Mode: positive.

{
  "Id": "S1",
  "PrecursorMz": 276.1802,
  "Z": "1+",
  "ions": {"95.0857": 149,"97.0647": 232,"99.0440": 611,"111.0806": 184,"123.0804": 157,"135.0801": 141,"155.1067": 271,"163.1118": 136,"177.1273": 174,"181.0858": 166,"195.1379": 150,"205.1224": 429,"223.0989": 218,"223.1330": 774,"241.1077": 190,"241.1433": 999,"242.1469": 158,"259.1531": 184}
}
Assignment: Ion C13H26NO5+, likely [M+NH4]+ of C13H22O5; structure open. RT = 112 s.
Fragment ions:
  95.0857 C7H11+
  97.0647 C6H9O+
  99.0440 C5H7O2+
  111.0806 C7H11O+
  123.0804 C8H11O+
  135.0801 C9H11O+
  155.1067 C9H15O2+
  163.1118 C11H15O+
  177.1273 C12H17O+ loss of CH9NO4
  181.0858 C10H13O3+ loss of C3H13NO2
  195.1379 C12H19O2+ loss of CH7NO3
  205.1224 C13H17O2+ loss of H9NO3
  223.1330 C13H19O3+ loss of 2 H2O + NH3
  241.1433 C13H21O4+ loss of H2O + NH3
  259.1531 C13H23O5+ loss of NH3

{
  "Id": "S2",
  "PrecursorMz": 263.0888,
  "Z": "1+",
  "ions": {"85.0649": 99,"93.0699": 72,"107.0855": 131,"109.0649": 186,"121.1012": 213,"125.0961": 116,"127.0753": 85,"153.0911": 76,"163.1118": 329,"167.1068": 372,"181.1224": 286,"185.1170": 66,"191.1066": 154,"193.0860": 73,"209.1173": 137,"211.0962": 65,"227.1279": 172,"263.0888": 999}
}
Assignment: Ion C12H16NaO5+, likely [M+Na]+ of C12H16O5; structure open. Another ion of the same compound would help confirm this. RT = 116 s.
Fragment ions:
  85.0649 C5H9O+
  93.0699 C7H9+
  107.0855 C8H11+
  109.0649 C7H9O+
  121.1012 C9H13+
  125.0961 C8H13O+
  127.0753 C7H11O2+
  153.0911 C9H13O2+
  167.1068 C10H15O2+ loss of C2HNaO3
  193.0860 C11H13O3+ loss of CH3NaO2
  211.0962 C11H15O4+ loss of CHNaO
  263.0888 C12H16NaO5+ precursor

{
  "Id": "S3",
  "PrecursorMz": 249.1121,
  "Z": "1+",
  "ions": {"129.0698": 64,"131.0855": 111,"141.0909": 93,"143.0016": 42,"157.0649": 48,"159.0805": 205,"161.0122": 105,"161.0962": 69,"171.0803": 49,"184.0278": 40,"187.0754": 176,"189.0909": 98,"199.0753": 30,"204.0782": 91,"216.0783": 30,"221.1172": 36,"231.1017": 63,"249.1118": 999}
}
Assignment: Composition C14H17O4+; not identified further. RT = 120 s.
Fragment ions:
  129.0698 C10H9+
  131.0855 C10H11+
  141.0909 C8H13O2+
  157.0649 C11H9O+ loss of C3H8O3
  159.0805 C11H11O+ loss of C3H6O3
  161.0962 C11H13O+ loss of C3H4O3
  171.0803 C12H11O+ loss of C2H6O3
  187.0754 C12H11O2+ loss of C2H6O2
  189.0909 C12H13O2+ loss of C2H4O2
  199.0753 C13H11O2+ loss of CH6O2
  204.0782 C12H12O3+•
  216.0783 C13H12O3+•
  221.1172 C13H17O3+ loss of CO
  231.1017 C14H15O3+ loss of H2O
  249.1118 C14H17O4+ precursor

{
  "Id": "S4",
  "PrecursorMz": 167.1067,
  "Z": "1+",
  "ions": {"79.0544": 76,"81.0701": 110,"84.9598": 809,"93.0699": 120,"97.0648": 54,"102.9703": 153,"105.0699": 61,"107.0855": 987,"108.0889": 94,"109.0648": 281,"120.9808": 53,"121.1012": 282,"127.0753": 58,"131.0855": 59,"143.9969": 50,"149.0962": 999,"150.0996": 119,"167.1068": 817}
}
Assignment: Composition C10H15O2+; not identified further. May be an in-source fragment. RT = 123 s.
Fragment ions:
  79.0544 C6H7+ loss of C4H8O2
  81.0701 C6H9+ loss of C4H6O2
  93.0699 C7H9+ loss of C3H6O2
  97.0648 C6H9O+ loss of C4H6O
  105.0699 C8H9+ loss of C2H6O2
  107.0855 C8H11+ loss of C2H4O2
  109.0648 C7H9O+ loss of C3H6O
  121.1012 C9H13+ loss of CH2O2
  127.0753 C7H11O2+ loss of C3H4
  131.0855 C10H11+ loss of 2 H2O
  149.0962 C10H13O+ loss of H2O
  167.1068 C10H15O2+ precursor

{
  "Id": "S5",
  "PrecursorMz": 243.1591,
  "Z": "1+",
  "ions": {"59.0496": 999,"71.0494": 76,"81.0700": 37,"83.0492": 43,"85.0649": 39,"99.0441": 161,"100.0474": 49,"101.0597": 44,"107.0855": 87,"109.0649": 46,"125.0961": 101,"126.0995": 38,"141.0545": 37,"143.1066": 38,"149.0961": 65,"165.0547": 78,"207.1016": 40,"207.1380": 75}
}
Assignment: Composition C13H23O4+; not identified further. RT = 125 s.
Fragment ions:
  59.0496 C3H7O+
  71.0494 C4H7O+
  83.0492 C5H7O+
  99.0441 C5H7O2+
  101.0597 C5H9O2+
  107.0855 C8H11+
  109.0649 C7H9O+
  125.0961 C8H13O+
  149.0961 C10H13O+ loss of C3H10O3
  207.1380 C13H19O2+ loss of 2 H2O

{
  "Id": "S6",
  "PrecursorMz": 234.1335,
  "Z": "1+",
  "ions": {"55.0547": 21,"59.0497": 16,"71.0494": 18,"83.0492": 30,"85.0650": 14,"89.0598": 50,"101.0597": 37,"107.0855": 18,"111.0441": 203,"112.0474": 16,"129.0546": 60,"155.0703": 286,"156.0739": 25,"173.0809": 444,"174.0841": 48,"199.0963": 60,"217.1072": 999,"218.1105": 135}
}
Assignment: Composition C10H20NO5+; not identified further. RT = 125 s.
Fragment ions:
  89.0598 C4H9O2+
  111.0441 C6H7O2+
  129.0546 C6H9O3+
  155.0703 C8H11O3+ loss of C2H9NO2
  173.0809 C8H13O4+ loss of C2H7NO
  199.0963 C10H15O4+ loss of H2O + NH3
  217.1072 C10H17O5+ loss of NH3

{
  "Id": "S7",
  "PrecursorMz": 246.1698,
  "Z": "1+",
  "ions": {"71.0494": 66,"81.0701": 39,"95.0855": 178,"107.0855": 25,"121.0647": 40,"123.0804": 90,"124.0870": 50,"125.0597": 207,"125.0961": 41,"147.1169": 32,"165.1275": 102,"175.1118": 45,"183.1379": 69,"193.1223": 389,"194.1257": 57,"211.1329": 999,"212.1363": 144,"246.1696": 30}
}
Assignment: Ion C12H24NO4+, likely [M+NH4]+ of C12H20O4; structure open. RT = 128 s.
Fragment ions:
  71.0494 C4H7O+
  95.0855 C7H11+
  121.0647 C8H9O+
  123.0804 C8H11O+
  125.0597 C7H9O2+
  125.0961 C8H13O+
  165.1275 C11H17O+ loss of CH7NO3
  175.1118 C12H15O+ loss of H9NO3
  183.1379 C11H19O2+ loss of CH5NO2
  193.1223 C12H17O2+ loss of 2 H2O + NH3
  211.1329 C12H19O3+ loss of H2O + NH3
  246.1696 C12H24NO4+ precursor

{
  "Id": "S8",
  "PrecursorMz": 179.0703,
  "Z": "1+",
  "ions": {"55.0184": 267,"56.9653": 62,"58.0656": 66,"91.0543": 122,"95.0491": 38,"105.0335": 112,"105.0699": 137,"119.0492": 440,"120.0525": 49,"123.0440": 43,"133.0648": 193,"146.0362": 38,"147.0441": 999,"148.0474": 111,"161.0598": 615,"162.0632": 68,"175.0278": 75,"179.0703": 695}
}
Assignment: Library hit: Coniferyl aldehyde; C10H10O3; [M+H]+; COc1cc(C=CC=O)ccc1O. Class: Phenols. RT = 138 s.
Fragment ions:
  55.0184 C3H3O+
  91.0543 C7H7+ benzyl/tropylium
  95.0491 C6H7O+ loss of C4H4O2
  105.0699 C8H9+ loss of C2H2O3
  119.0492 C8H7O+ loss of C2H4O2
  123.0440 C7H7O2+ (*c1ccc(O)c(OC)c1)
  133.0648 C9H9O+ loss of CH2O2
  147.0441 C9H7O2+ coumaroyl acylium
  161.0598 C10H9O2+ loss of H2O
  179.0703 C10H11O3+ precursor

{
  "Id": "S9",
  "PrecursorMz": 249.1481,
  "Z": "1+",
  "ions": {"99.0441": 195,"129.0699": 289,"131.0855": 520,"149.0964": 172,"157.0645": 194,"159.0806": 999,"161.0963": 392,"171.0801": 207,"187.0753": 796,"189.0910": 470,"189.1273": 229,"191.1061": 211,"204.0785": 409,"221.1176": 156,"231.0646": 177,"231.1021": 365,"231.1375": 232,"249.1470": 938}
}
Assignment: Composition C15H21O3+; not identified further. RT = 141 s.
Fragment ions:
  99.0441 C5H7O2+
  129.0699 C10H9+
  131.0855 C10H11+
  149.0964 C10H13O+
  159.0806 C11H11O+ loss of C4H10O2
  161.0963 C11H13O+ loss of C4H8O2
  171.0801 C12H11O+ loss of C3H10O2
  187.0753 C12H11O2+ loss of C3H10O
  189.0910 C12H13O2+ loss of C3H8O
  189.1273 C13H17O+ loss of C2H4O2
  191.1061 C12H15O2+ loss of C3H6O
  221.1176 C13H17O3+ loss of C2H4
  231.1375 C15H19O2+ loss of H2O
  249.1470 C15H21O3+ precursor

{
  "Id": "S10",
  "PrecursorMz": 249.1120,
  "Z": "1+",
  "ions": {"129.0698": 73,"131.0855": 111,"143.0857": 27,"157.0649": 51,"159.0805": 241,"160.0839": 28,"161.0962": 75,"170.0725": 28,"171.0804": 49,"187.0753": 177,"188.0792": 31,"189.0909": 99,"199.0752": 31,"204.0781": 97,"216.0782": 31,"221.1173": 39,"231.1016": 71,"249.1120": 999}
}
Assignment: Composition C14H17O4+; not identified further. RT = 143 s.
Fragment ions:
  129.0698 C10H9+
  131.0855 C10H11+
  143.0857 C11H11+
  157.0649 C11H9O+ loss of C3H8O3
  159.0805 C11H11O+ loss of C3H6O3
  161.0962 C11H13O+ loss of C3H4O3
  170.0725 C12H10O+•
  171.0804 C12H11O+ loss of C2H6O3
  187.0753 C12H11O2+ loss of C2H6O2
  189.0909 C12H13O2+ loss of C2H4O2
  199.0752 C13H11O2+ loss of CH6O2
  204.0781 C12H12O3+•
  216.0782 C13H12O3+•
  221.1173 C13H17O3+ loss of CO
  231.1016 C14H15O3+ loss of H2O
  249.1120 C14H17O4+ precursor

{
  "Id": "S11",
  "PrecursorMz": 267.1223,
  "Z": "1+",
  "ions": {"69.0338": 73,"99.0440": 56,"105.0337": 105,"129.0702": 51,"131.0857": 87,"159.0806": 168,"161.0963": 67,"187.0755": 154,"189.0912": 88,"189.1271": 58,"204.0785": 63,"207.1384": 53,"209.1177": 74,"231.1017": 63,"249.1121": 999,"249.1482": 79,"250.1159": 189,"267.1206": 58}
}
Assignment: Ion C14H19O5+, likely [M+H]+ of C14H18O5; structure open. RT = 146 s.
Fragment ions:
  69.0338 C4H5O+
  99.0440 C5H7O2+
  105.0337 C7H5O+
  129.0702 C10H9+
  131.0857 C10H11+
  159.0806 C11H11O+
  161.0963 C11H13O+
  187.0755 C12H11O2+ loss of C2H8O3
  189.0912 C12H13O2+ loss of C2H6O3
  189.1271 C13H17O+ loss of CH2O4
  209.1177 C12H17O3+ loss of C2H2O2
  231.1017 C14H15O3+ loss of 2 H2O
  249.1121 C14H17O4+ loss of H2O
  267.1206 C14H19O5+ precursor

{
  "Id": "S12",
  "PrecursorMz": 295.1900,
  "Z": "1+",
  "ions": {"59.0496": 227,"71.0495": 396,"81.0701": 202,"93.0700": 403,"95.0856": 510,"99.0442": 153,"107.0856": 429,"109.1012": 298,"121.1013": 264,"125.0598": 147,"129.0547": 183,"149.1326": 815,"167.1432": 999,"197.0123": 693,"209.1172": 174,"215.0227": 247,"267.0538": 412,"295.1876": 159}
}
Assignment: Composition C17H27O4+; not identified further. RT = 150 s.
Fragment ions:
  59.0496 C3H7O+
  71.0495 C4H7O+
  81.0701 C6H9+
  93.0700 C7H9+
  95.0856 C7H11+
  99.0442 C5H7O2+
  107.0856 C8H11+
  109.1012 C8H13+
  121.1013 C9H13+
  125.0598 C7H9O2+
  129.0547 C6H9O3+
  149.1326 C11H17+
  167.1432 C11H19O+
  209.1172 C12H17O3+ loss of C5H10O
  295.1876 C17H27O4+ precursor

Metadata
Species: Homo sapiens
Acquired on: Q Exactive
Method: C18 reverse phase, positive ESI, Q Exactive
Time: day 3
Extract: ethanol-water (9:1)
Material: arm skin swab
Tags: SEED, untargeted metabolomics, fecal
